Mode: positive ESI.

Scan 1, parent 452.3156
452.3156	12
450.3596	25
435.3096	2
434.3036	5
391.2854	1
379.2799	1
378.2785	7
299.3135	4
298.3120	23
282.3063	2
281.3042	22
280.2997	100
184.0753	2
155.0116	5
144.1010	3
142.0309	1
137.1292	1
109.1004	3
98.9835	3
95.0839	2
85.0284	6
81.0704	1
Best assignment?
Lipid LPE O-17:1 (C22H46NO6P, [M+H]+); chains and positions are not fixed. It comes off at 7.4 min.
Annotated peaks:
  452.3156 C22H47NO6P+ precursor
  434.3036 C22H45NO5P+ loss of H2O
  378.2785 C19H41NO4P+ loss of C3H6O2
  298.3120 C19H40NO+
  280.2997 C19H38N+
  85.0284 C4H5O2+

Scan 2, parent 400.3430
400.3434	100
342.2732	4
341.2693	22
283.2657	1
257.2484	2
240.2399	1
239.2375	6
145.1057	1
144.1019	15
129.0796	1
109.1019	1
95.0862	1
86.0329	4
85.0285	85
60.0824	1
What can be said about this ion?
Ion formula C23H46NO4+; adduct and structure open. It comes off at 7.4 min.
Annotated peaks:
  400.3434 C23H46NO4+ precursor
  341.2693 C20H37O4+ loss of C3H9N
  239.2375 C16H31O+
  144.1019 C7H14NO2+
  85.0285 C4H5O2+

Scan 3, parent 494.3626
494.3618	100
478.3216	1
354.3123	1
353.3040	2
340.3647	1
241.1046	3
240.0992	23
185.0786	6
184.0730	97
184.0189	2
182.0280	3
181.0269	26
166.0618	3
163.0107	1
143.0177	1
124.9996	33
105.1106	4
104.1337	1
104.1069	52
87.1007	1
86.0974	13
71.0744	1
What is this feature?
Ion C25H53NO6P+, likely [M+H]+ of C25H52NO6P; structure open. Likely class: Glycerophospholipids. It comes off at 7.4 min.
Annotated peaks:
  494.3618 C25H53NO6P+ precursor
  240.0992 C8H19NO5P+
  184.0730 C5H15NO4P+
  124.9996 C2H6O4P+
  104.1069 C5H14NO+
  86.0974 C5H12N+

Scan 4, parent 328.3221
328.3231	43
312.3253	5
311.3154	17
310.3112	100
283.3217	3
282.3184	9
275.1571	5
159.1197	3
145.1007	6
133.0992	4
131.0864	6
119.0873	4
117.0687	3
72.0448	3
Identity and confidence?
Ion C20H42NO2+, likely [M+H]+ of C20H41NO2; structure open. It comes off at 7.4 min.
Chance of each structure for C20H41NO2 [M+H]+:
  2-hydroxy-N,N-dimethyloctadecanamide, CCCCCCCCCCCCCCCCC(O)C(=O)N(C)C (0.20)
  not listed (0.80)
Annotated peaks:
  328.3231 C20H42NO2+ precursor
  310.3112 C20H40NO+ loss of H2O

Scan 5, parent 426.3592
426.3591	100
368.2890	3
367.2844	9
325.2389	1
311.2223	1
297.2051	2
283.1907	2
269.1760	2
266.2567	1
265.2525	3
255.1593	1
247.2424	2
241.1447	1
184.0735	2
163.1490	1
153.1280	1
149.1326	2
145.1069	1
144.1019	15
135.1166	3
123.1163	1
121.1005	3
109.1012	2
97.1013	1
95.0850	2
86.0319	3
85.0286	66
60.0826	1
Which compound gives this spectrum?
C25H47NO4, seen as [M+H]+: CAR 18:1. It comes off at 7.5 min.
Annotated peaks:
  426.3591 C25H48NO4+ precursor
  367.2844 C22H39O4+ loss of C3H9N
  311.2223 C18H31O4+
  283.1907 C16H27O4+
  269.1760 C15H25O4+
  265.2525 C18H33O+
  255.1593 C14H23O4+
  247.2424 C18H31+
  241.1447 C13H21O4+
  144.1019 C7H14NO2+
  135.1166 C10H15+
  109.1012 C8H13+
  95.0850 C7H11+
  85.0286 C4H5O2+

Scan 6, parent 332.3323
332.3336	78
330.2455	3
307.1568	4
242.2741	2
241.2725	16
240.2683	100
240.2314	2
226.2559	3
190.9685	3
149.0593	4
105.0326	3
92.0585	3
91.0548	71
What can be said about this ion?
Ion formula C23H42N+; adduct and structure open. Likely class: Benzene and substituted derivatives. It comes off at 7.6 min.
Annotated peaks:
  332.3336 C23H42N+ precursor
  240.2683 C16H34N+ loss of C7H8
  91.0548 C7H7+

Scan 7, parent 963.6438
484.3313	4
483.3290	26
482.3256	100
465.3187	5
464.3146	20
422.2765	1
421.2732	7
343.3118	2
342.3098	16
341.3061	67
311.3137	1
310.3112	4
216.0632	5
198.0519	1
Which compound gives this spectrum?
Ion formula C46H97N2O14P2+; adduct and structure open. It comes off at 7.6 min.
Annotated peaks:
  310.3112 C20H40NO+
  216.0632 C5H15NO6P+

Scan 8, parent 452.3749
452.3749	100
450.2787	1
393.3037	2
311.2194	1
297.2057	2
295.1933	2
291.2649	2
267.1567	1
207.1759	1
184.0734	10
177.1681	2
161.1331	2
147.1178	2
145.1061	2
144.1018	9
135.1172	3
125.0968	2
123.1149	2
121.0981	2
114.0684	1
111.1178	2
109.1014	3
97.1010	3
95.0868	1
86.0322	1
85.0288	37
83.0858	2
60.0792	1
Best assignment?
Level 3: CAR 20:2 | C27H49NO4 | [M+H]+. The chain is known only by its carbons and double bonds. It comes off at 7.7 min.
Annotated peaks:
  452.3749 C27H50NO4+ precursor
  297.2057 C17H29O4+
  161.1331 C12H17+
  147.1178 C11H15+
  144.1018 C7H14NO2+
  135.1172 C10H15+
  125.0968 C8H13O+
  111.1178 C8H15+
  109.1014 C8H13+
  97.1010 C7H13+
  85.0288 C4H5O2+
  83.0858 C6H11+

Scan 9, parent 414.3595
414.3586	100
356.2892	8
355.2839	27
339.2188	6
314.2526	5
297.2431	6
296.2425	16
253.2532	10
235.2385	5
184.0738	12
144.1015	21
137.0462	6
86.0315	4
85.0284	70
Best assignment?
Lipid: CAR 17:0 (C24H47NO4, [M+H]+). It comes off at 7.7 min.
Annotated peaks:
  414.3586 C24H48NO4+ precursor
  355.2839 C21H39O4+ loss of C3H9N
  253.2532 C17H33O+
  144.1015 C7H14NO2+
  85.0284 C4H5O2+

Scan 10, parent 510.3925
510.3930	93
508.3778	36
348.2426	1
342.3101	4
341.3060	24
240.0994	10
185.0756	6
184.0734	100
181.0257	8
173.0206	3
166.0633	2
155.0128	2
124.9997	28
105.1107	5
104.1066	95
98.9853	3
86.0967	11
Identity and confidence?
C26H56NO6P, [M+H]+: LPC O-18:0 or an isomer (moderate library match). Branching and the place of the chain on the backbone are not determined. It comes off at 7.8 min.
Annotated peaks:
  510.3930 C26H57NO6P+ precursor
  240.0994 C8H19NO5P+
  184.0734 C5H15NO4P+
  181.0257 C5H10O5P+
  124.9997 C2H6O4P+
  104.1066 C5H14NO+

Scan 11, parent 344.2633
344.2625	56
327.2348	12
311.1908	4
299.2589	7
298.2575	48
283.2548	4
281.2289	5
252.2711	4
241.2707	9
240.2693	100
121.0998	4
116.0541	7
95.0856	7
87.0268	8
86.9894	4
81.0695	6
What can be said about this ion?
Ion C19H38NO2S+, likely [M+H]+ of C19H37NO2S; structure open. It comes off at 8.0 min.
Chance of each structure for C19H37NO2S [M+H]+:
  CCCCCCCCCCCCCCCC1NC(C(=O)O)CS1 (in silico) (0.21)
  not listed (0.79)
Annotated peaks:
  344.2625 C19H38NO2S+ precursor
  327.2348 C19H35O2S+ loss of NH3
  298.2575 C18H36NS+ loss of CH2O2
  281.2289 C18H33S+ loss of CH5NO2
  240.2693 C16H34N+
  116.0541 C5H10NS+
  95.0856 C7H11+
  87.0268 C4H7S+
  86.9894 C3H3OS+
  81.0695 C6H9+

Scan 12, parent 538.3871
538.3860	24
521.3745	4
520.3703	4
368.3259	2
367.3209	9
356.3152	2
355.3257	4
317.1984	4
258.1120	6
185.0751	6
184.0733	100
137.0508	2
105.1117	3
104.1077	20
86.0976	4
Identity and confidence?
lysophosphatidylcholine; LPC 19:0; C27H56NO7P; [M+H]+. Branching and the place of the chain on the backbone are not determined. It comes off at 8.0 min.
Annotated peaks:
  538.3860 C27H57NO7P+ precursor
  367.3209 C23H43O3+
  184.0733 C5H15NO4P+
  104.1077 C5H14NO+

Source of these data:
Source given for the study: food metagenome
Mass spectrometer: maXis
Study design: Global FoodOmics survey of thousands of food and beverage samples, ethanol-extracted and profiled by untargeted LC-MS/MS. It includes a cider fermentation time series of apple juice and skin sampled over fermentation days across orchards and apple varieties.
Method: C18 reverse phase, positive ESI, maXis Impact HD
Extract: ethanol-water
Material: food
Study: GFOP - Food - Plate1-26;28
